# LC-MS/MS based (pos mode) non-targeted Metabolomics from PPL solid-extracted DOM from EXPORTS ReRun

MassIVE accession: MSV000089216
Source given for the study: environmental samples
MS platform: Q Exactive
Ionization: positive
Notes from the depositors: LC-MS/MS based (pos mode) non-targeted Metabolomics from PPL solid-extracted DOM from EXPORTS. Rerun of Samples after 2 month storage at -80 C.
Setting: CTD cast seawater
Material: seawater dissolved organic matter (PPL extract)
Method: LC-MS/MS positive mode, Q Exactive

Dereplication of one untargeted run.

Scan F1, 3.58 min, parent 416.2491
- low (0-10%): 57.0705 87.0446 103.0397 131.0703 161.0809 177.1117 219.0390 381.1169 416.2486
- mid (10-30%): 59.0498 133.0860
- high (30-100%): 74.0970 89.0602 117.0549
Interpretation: Ion formula C17H38NO10+; adduct and structure open. Class: Carboxylic acids and derivatives. Confidence 0.93.
Fragment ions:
m/z 416.2486 C17H38NO10+ precursor
m/z 177.1117 C8H17O4+
m/z 161.0809 C7H13O4+
m/z 133.0860 C6H13O3+
m/z 117.0549 C5H9O3+
m/z 89.0602 C4H9O2+
m/z 87.0446 C4H7O2+
m/z 59.0498 C3H7O+
m/z 57.0705 C4H9+

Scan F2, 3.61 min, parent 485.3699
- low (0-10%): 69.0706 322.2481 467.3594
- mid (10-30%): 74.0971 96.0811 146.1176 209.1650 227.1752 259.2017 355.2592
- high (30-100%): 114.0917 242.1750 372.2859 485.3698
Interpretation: Ion C25H49N4O5+, likely [M+H]+ of C25H48N4O5; structure open. Class: Carboxylic acids and derivatives. Confidence 0.98.
Structure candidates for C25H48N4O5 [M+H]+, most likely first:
21% COC(=O)CCCCCNC(=O)CCCCCNC(=O)CCCCCNC(=O)CCCCCN (in silico)
79% other
Fragment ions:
m/z 485.3698 C25H49N4O5+ precursor
m/z 467.3594 C25H47N4O4+ loss of H2O
m/z 372.2859 C19H38N3O4+
m/z 355.2592 C19H35N2O4+
m/z 259.2017 C13H27N2O3+
m/z 242.1750 C13H24NO3+
m/z 227.1752 C12H23N2O2+
m/z 209.1650 C12H21N2O+
m/z 146.1176 C7H16NO2+
m/z 114.0917 C6H12NO+
m/z 96.0811 C6H10N+
m/z 74.0971 C4H12N+
m/z 69.0706 C5H9+

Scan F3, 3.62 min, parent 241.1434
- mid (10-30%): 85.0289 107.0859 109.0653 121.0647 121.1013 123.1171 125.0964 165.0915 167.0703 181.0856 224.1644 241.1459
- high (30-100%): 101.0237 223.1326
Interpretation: Ion C13H21O4+, likely [M+H]+ of C13H20O4; structure open. Confidence 0.93.
Fragment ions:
m/z 241.1459 C13H21O4+ precursor
m/z 223.1326 C13H19O3+ loss of H2O
m/z 181.0856 C10H13O3+ loss of C3H8O
m/z 167.0703 C9H11O3+ loss of C4H10O
m/z 165.0915 C10H13O2+ loss of C3H8O2
m/z 125.0964 C8H13O+
m/z 123.1171 C9H15+
m/z 121.1013 C9H13+
m/z 121.0647 C8H9O+
m/z 109.0653 C7H9O+
m/z 107.0859 C8H11+
m/z 101.0237 C4H5O3+
m/z 85.0289 C4H5O2+

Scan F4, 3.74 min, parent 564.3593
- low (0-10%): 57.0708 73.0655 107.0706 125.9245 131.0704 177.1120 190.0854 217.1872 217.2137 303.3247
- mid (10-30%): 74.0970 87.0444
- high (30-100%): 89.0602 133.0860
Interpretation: Ion formula C24H54NO13+; adduct and structure open. Class: Organooxygen compounds. Confidence 1.00.
Fragment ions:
m/z 177.1120 C8H17O4+
m/z 133.0860 C6H13O3+
m/z 89.0602 C4H9O2+
m/z 87.0444 C4H7O2+

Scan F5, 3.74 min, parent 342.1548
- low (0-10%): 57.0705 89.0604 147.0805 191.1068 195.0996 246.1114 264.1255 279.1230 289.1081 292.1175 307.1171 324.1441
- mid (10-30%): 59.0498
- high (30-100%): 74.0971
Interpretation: Tentative composition C16H24NO7+. Confidence 0.84.
Fragment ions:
m/z 324.1441 C16H22NO6+ loss of H2O
m/z 289.1081 C16H17O5+ loss of 2 H2O + NH3
m/z 279.1230 C15H19O5+ loss of CH5NO2
m/z 191.1068 C12H15O2+
m/z 147.0805 C10H11O+
m/z 89.0604 C4H9O2+
m/z 74.0971 C4H12N+
m/z 59.0498 C3H7O+
m/z 57.0705 C4H9+

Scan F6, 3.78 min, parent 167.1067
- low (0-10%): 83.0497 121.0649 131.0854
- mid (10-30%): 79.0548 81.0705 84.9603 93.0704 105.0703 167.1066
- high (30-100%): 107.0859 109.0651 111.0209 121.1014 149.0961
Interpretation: Ion formula C10H15O2+; adduct and structure open. Confidence 1.00.
Fragment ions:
m/z 167.1066 C10H15O2+ precursor
m/z 149.0961 C10H13O+ loss of H2O
m/z 131.0854 C10H11+ loss of 2 H2O
m/z 121.1014 C9H13+ loss of CH2O2
m/z 121.0649 C8H9O+ loss of C2H6O
m/z 109.0651 C7H9O+ loss of C3H6O
m/z 107.0859 C8H11+ loss of C2H4O2
m/z 105.0703 C8H9+ loss of C2H6O2
m/z 93.0704 C7H9+ loss of C3H6O2
m/z 83.0497 C5H7O+ loss of C5H8O
m/z 81.0705 C6H9+ loss of C4H6O2
m/z 79.0548 C6H7+ loss of C4H8O2

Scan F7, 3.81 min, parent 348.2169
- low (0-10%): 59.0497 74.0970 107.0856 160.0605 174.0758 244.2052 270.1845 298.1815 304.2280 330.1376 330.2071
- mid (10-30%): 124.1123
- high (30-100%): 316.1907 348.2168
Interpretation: Ion C20H30NO4+, likely [M+H]+ of C20H29NO4; structure open. Confidence 0.84.
Fragment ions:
m/z 348.2168 C20H30NO4+ precursor
m/z 316.1907 C19H26NO3+ loss of CH4O
m/z 304.2280 C19H30NO2+ loss of CO2
m/z 174.0758 C7H12NO4+
m/z 160.0605 C6H10NO4+
m/z 124.1123 C8H14N+
m/z 74.0970 C4H12N+

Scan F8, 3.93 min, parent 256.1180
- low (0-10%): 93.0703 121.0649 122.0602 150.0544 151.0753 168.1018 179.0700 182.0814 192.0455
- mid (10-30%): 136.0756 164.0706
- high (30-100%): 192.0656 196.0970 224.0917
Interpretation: Ion C12H18NO5+, likely [M+H]+ of C12H17NO5; structure open. Confidence 0.94.
Structure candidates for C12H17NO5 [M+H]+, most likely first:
8% COC(=O)CCC1(C)C=C(CC(=O)OC)NC1=O
6% COC(=O)C=C1CNC(=O)C1(C)CCC(=O)OC
4% COC(=O)CCC1C(=O)NC2(C)OC(=O)CC12C
82% other
Fragment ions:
m/z 224.0917 C11H14NO4+ loss of CH4O
m/z 196.0970 C10H14NO3+ loss of C2H4O2
m/z 192.0656 C10H10NO3+ loss of C2H8O2
m/z 168.1018 C9H14NO2+ loss of C3H4O3
m/z 164.0706 C9H10NO2+ loss of C3H8O3
m/z 136.0756 C8H10NO+
m/z 122.0602 C7H8NO+

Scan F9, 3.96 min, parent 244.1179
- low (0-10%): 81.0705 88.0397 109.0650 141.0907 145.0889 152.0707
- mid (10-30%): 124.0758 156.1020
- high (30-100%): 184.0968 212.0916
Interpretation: Ion C11H18NO5+, likely [M+H]+ of C11H17NO5; structure open. Class: Carboxylic acids and derivatives. Confidence 0.97.
Fragment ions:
m/z 212.0916 C10H14NO4+ loss of CH4O
m/z 184.0968 C9H14NO3+ loss of C2H4O2
m/z 156.1020 C8H14NO2+ loss of C3H4O3
m/z 152.0707 C8H10NO2+ loss of C3H8O3
m/z 124.0758 C7H10NO+

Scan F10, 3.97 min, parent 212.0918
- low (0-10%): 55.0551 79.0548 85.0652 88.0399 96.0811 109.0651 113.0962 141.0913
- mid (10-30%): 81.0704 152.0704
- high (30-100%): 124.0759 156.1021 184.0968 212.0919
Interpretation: Ion formula C10H14NO4+; adduct and structure open. Confidence 0.99. Possibly an in-source product of F9.
Fragment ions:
m/z 212.0919 C10H14NO4+ precursor
m/z 184.0968 C9H14NO3+ loss of CO
m/z 156.1021 C8H14NO2+ loss of C2O2
m/z 152.0704 C8H10NO2+ loss of C2H4O2
m/z 141.0913 C8H13O2+ loss of C2HNO2
m/z 124.0759 C7H10NO+ loss of C3H4O3
m/z 109.0651 C7H9O+
m/z 81.0704 C6H9+

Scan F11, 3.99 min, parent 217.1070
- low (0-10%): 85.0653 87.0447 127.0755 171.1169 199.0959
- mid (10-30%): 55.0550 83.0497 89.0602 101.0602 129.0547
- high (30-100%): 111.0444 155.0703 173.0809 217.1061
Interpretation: Ion C10H17O5+, likely [M+H]+ of C10H16O5; structure open. Confidence 0.88.
Structure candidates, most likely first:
30% Lactone G (AA-DEG), O=C1CCCCC(=O)OCCOCCO1 as [M+H]+
14% bis(2-hydroxyethyl) hexanedioate, O=C(CCCCC(=O)OCCO)OCCO as [M+H-H2O]+
56% other
Fragment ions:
m/z 217.1061 C10H17O5+ precursor
m/z 173.0809 C8H13O4+ loss of C2H4O
m/z 155.0703 C8H11O3+ loss of C2H6O2
m/z 129.0547 C6H9O3+ loss of C4H8O2
m/z 127.0755 C7H11O2+ loss of C3H6O3
m/z 111.0444 C6H7O2+
m/z 101.0602 C5H9O2+
m/z 89.0602 C4H9O2+
m/z 87.0447 C4H7O2+
m/z 83.0497 C5H7O+
m/z 55.0550 C4H7+

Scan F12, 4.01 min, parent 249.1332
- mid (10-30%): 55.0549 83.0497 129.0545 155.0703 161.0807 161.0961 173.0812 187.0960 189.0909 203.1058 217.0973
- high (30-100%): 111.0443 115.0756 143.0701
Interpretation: Ion C11H21O6+, likely [M+H]+ of C11H20O6; structure open. Confidence 1.00.
Fragment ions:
m/z 173.0812 C8H13O4+ loss of C3H8O2
m/z 161.0807 C7H13O4+ loss of C4H8O2
m/z 155.0703 C8H11O3+ loss of C3H10O3
m/z 143.0701 C7H11O3+
m/z 129.0545 C6H9O3+
m/z 115.0756 C6H11O2+
m/z 111.0443 C6H7O2+
m/z 83.0497 C5H7O+
m/z 55.0549 C4H7+

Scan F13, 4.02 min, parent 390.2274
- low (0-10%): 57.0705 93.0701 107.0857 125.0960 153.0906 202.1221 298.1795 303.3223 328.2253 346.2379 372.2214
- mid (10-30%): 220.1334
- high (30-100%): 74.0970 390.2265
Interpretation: Ion formula C22H32NO5+; adduct and structure open. Confidence 0.98.
Fragment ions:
m/z 390.2265 C22H32NO5+ precursor
m/z 346.2379 C21H32NO3+ loss of CO2
m/z 220.1334 C13H18NO2+
m/z 153.0906 C9H13O2+
m/z 125.0960 C8H13O+
m/z 107.0857 C8H11+
m/z 93.0701 C7H9+
m/z 74.0970 C4H12N+
m/z 57.0705 C4H9+

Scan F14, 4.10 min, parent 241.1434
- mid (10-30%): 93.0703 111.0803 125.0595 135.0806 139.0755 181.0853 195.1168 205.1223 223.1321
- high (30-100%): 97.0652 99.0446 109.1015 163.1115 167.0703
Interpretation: Ion C13H21O4+, likely [M+H]+ of C13H20O4; structure open. Confidence 0.95.
Fragment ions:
m/z 205.1223 C13H17O2+ loss of 2 H2O
m/z 167.0703 C9H11O3+ loss of C4H10O
m/z 163.1115 C11H15O+ loss of C2H6O3
m/z 139.0755 C8H11O2+
m/z 135.0806 C9H11O+
m/z 125.0595 C7H9O2+
m/z 111.0803 C7H11O+
m/z 109.1015 C8H13+
m/z 99.0446 C5H7O2+
m/z 97.0652 C6H9O+
m/z 93.0703 C7H9+

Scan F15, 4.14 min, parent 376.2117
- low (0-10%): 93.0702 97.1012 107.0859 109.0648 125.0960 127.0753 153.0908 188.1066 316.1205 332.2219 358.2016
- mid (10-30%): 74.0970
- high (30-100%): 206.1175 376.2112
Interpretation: Ion formula C21H30NO5+; adduct and structure open. Confidence 0.97.
Fragment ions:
m/z 376.2112 C21H30NO5+ precursor
m/z 358.2016 C21H28NO4+ loss of H2O
m/z 206.1175 C12H16NO2+
m/z 188.1066 C12H14NO+
m/z 153.0908 C9H13O2+
m/z 127.0753 C7H11O2+
m/z 125.0960 C8H13O+
m/z 109.0648 C7H9O+
m/z 107.0859 C8H11+
m/z 97.1012 C7H13+
m/z 93.0702 C7H9+
m/z 74.0970 C4H12N+

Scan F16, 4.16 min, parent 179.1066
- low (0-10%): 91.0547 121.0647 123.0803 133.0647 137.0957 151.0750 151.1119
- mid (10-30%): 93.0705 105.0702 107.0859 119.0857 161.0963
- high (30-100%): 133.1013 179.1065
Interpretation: Ion formula C11H15O2+; adduct and structure open. Confidence 1.00.
Fragment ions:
m/z 179.1065 C11H15O2+ precursor
m/z 161.0963 C11H13O+ loss of H2O
m/z 151.1119 C10H15O+ loss of CO
m/z 151.0750 C9H11O2+ loss of C2H4
m/z 137.0957 C9H13O+ loss of C2H2O
m/z 133.1013 C10H13+ loss of CH2O2
m/z 133.0647 C9H9O+ loss of C2H6O
m/z 123.0803 C8H11O+ loss of C3H4O
m/z 121.0647 C8H9O+ loss of C3H6O
m/z 119.0857 C9H11+ loss of C2H4O2
m/z 107.0859 C8H11+ loss of C3H4O2
m/z 105.0702 C8H9+ loss of C3H6O2
m/z 93.0705 C7H9+ loss of C4H6O2
m/z 91.0547 C7H7+ loss of C4H8O2

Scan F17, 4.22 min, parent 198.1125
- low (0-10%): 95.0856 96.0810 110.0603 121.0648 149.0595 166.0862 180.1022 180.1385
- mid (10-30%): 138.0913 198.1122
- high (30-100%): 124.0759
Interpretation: Ion C10H16NO3+, likely [M+H]+ of C10H15NO3; structure open. Confidence 0.73.
Fragment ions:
m/z 198.1122 C10H16NO3+ precursor
m/z 166.0862 C9H12NO2+ loss of CH4O
m/z 138.0913 C8H12NO+ loss of C2H4O2
m/z 124.0759 C7H10NO+ loss of C3H6O2

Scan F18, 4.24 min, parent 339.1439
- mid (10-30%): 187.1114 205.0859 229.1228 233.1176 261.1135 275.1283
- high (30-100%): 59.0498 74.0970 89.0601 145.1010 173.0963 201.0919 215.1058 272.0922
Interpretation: Ion C17H23O7+, likely [M+H]+ of C17H22O7; structure open. Confidence 0.93.
Fragment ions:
m/z 275.1283 C16H19O4+ loss of CH2O2 + H2O
m/z 261.1135 C15H17O4+ loss of C2H6O3
m/z 233.1176 C14H17O3+
m/z 229.1228 C15H17O2+
m/z 205.0859 C12H13O3+
m/z 201.0919 C13H13O2+
m/z 187.1114 C13H15O+
m/z 173.0963 C12H13O+
m/z 145.1010 C11H13+
m/z 89.0601 C4H9O2+
m/z 59.0498 C3H7O+

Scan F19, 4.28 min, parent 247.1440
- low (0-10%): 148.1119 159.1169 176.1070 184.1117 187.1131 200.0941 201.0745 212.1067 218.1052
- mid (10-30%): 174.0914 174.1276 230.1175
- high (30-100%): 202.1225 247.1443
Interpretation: Ion formula C14H19N2O2+; adduct and structure open. Confidence 1.00.
Fragment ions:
m/z 247.1443 C14H19N2O2+ precursor
m/z 230.1175 C14H16NO2+ loss of NH3
m/z 212.1067 C14H14NO+ loss of H2O + NH3
m/z 202.1225 C13H16NO+ loss of CH3NO
m/z 187.1131 C13H15O+ loss of CH4N2O
m/z 174.1276 C12H16N+ loss of C2H3NO2
m/z 174.0914 C11H12NO+ loss of C3H7NO
m/z 159.1169 C12H15+ loss of C2H4N2O2

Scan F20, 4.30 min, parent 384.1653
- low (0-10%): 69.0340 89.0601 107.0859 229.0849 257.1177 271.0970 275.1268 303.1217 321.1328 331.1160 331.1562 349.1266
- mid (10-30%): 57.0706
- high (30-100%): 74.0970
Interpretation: Ion formula C18H26NO8+; adduct and structure open. Confidence 1.00.
Fragment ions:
m/z 257.1177 C16H17O3+
m/z 57.0706 C4H9+

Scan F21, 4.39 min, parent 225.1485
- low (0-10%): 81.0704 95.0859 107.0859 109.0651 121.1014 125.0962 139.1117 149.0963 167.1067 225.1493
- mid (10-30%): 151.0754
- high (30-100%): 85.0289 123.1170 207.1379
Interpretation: Ion formula C13H21O3+; adduct and structure open. Confidence 1.00.
Fragment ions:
m/z 225.1493 C13H21O3+ precursor
m/z 207.1379 C13H19O2+ loss of H2O
m/z 167.1067 C10H15O2+ loss of C3H6O
m/z 151.0754 C9H11O2+ loss of C4H10O
m/z 125.0962 C8H13O+
m/z 123.1170 C9H15+
m/z 121.1014 C9H13+
m/z 107.0859 C8H11+
m/z 85.0289 C4H5O2+

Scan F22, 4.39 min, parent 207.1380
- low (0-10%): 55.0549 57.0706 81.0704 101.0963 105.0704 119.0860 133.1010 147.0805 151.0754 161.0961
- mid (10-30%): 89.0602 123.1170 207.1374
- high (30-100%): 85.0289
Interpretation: Ion formula C13H19O2+; adduct and structure open. Confidence 1.00.
Structure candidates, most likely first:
7% CC(O)=CC(=O)C1=C(C)C=CCC1(C)C as [M+H]+ (in silico)
3% CC(=O)CC(=O)C1=C(C)CC(O)CC1(C)C as [M+H-H2O]+
90% other
Fragment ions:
m/z 207.1374 C13H19O2+ precursor
m/z 151.0754 C9H11O2+ loss of C4H8
m/z 123.1170 C9H15+ loss of C4H4O2
m/z 85.0289 C4H5O2+
m/z 57.0706 C4H9+

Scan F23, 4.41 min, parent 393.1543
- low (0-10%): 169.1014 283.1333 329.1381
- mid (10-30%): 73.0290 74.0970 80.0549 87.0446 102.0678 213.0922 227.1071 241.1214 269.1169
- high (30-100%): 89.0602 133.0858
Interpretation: Ion C20H25O8+, likely [M+H]+ of C20H24O8; structure open. Confidence 0.91.
Fragment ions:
m/z 283.1333 C18H19O3+
m/z 227.1071 C15H15O2+
m/z 213.0922 C14H13O2+
m/z 169.1014 C13H13+
m/z 133.0858 C6H13O3+
m/z 89.0602 C4H9O2+
m/z 87.0446 C4H7O2+
m/z 73.0290 C3H5O2+

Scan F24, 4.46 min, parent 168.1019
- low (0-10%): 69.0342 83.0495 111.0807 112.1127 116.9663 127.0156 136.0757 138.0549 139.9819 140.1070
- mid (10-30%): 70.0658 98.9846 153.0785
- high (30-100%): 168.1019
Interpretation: Ion formula C9H14NO2+; adduct and structure open. Confidence 0.99.
Fragment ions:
m/z 168.1019 C9H14NO2+ precursor
m/z 153.0785 C8H11NO2+•
m/z 140.1070 C8H14NO+ loss of CO
m/z 138.0549 C7H8NO2+ loss of C2H6
m/z 136.0757 C8H10NO+ loss of CH4O
m/z 112.1127 C7H14N+ loss of C2O2
m/z 111.0807 C7H11O+ loss of C2H3NO
m/z 83.0495 C5H7O+ loss of C4H7NO
m/z 70.0658 C4H8N+ loss of C5H6O2
m/z 69.0342 C4H5O+ loss of C5H9NO

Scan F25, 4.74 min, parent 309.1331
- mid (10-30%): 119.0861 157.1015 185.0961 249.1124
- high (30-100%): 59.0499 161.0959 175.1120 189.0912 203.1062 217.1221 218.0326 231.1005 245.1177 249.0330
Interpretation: Ion C16H21O6+, likely [M+H]+ of C16H20O6; structure open. Confidence 0.92.
Fragment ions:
m/z 249.1124 C14H17O4+ loss of C2H4O2
m/z 245.1177 C15H17O3+ loss of CH2O2 + H2O
m/z 217.1221 C14H17O2+ loss of C2H4O4
m/z 189.0912 C12H13O2+
m/z 185.0961 C13H13O+
m/z 175.1120 C12H15O+
m/z 161.0959 C11H13O+
m/z 157.1015 C12H13+
m/z 119.0861 C9H11+
m/z 59.0499 C3H7O+

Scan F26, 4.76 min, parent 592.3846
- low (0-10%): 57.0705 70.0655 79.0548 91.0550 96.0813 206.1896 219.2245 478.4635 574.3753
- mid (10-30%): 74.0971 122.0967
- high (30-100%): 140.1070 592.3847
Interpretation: Ion formula C33H54NO8+; adduct and structure open. Confidence 0.91.
Fragment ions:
m/z 592.3847 C33H54NO8+ precursor
m/z 574.3753 C33H52NO7+ loss of H2O
m/z 140.1070 C8H14NO+
m/z 122.0967 C8H12N+
m/z 74.0971 C4H12N+

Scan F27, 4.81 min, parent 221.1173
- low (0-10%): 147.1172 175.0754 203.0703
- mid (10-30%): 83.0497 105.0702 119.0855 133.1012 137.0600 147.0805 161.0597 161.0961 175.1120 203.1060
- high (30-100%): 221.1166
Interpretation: Ion C13H17O3+, likely [M+H]+ of C13H16O3; structure open. Confidence 0.74.
Fragment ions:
m/z 221.1166 C13H17O3+ precursor
m/z 175.1120 C12H15O+ loss of CH2O2
m/z 175.0754 C11H11O2+ loss of C2H6O
m/z 161.0961 C11H13O+ loss of C2H4O2
m/z 161.0597 C10H9O2+ loss of C3H8O
m/z 147.1172 C11H15+ loss of C2H2O3
m/z 147.0805 C10H11O+ loss of C3H6O2
m/z 137.0600 C8H9O2+ loss of C5H8O
m/z 133.1012 C10H13+ loss of C3H4O3
m/z 119.0855 C9H11+
m/z 105.0702 C8H9+
m/z 83.0497 C5H7O+

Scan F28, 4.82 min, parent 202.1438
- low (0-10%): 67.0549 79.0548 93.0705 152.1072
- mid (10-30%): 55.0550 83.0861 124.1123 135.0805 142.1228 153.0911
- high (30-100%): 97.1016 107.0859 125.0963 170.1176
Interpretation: Ion C10H20NO3+, likely [M+H]+ of C10H19NO3; structure open. Class: Fatty Acyls. Confidence 0.99.
Structure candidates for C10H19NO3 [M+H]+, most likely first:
42% methyl 9-amino-9-oxononanoate, COC(=O)CCCCCCCC(N)=O
3% 10-amino-10-oxodecanoic acid, NC(=O)CCCCCCCCC(=O)O
3% 8-amino-3,6-dimethyl-8-oxooctanoic acid, CC(CCC(C)CC(=O)O)CC(N)=O
52% other
Fragment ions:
m/z 170.1176 C9H16NO2+ loss of CH4O
m/z 153.0911 C9H13O2+ loss of CH7NO
m/z 152.1072 C9H14NO+ loss of CH6O2
m/z 142.1228 C8H16NO+ loss of C2H4O2
m/z 135.0805 C9H11O+ loss of CH9NO2
m/z 125.0963 C8H13O+ loss of C2H7NO2
m/z 124.1123 C8H14N+ loss of C2H6O3
m/z 107.0859 C8H11+ loss of C2H9NO3
m/z 97.1016 C7H13+
m/z 93.0705 C7H9+
m/z 83.0861 C6H11+
m/z 79.0548 C6H7+
m/z 67.0549 C5H7+
m/z 55.0550 C4H7+

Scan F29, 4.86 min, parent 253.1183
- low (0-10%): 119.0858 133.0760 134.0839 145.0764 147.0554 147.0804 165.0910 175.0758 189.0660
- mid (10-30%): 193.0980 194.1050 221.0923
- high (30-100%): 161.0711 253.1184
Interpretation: Ion C12H17N2O4+, likely [M+H]+ of C12H16N2O4; structure open. Confidence 0.99.
Structure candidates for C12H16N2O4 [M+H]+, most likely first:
11% methyl 3-[5-(3-methoxy-3-oxopropyl)pyrazin-2-yl]propanoate, COC(=O)CCc1cnc(CCC(=O)OC)cn1
89% other
Fragment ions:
m/z 253.1184 C12H17N2O4+ precursor
m/z 221.0923 C11H13N2O3+ loss of CH4O
m/z 194.1050 C10H14N2O2+•
m/z 193.0980 C10H13N2O2+ loss of C2H4O2
m/z 189.0660 C10H9N2O2+ loss of C2H8O2
m/z 161.0711 C9H9N2O+ loss of C3H8O3
m/z 147.0554 C8H7N2O+
m/z 133.0760 C8H9N2+

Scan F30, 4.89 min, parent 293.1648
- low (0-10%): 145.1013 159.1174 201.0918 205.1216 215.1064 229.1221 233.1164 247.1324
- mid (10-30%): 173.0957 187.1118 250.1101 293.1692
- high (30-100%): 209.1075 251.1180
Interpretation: Tentative composition C19H21N2O+. Confidence 0.90.
Fragment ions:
m/z 293.1692 C19H21N2O+ precursor
m/z 251.1180 C16H15N2O+ loss of C3H6
m/z 250.1101 C16H14N2O+•
m/z 209.1075 C14H13N2+ loss of C5H8O
m/z 187.1118 C13H15O+
m/z 173.0957 C12H13O+
m/z 159.1174 C12H15+
m/z 145.1013 C11H13+
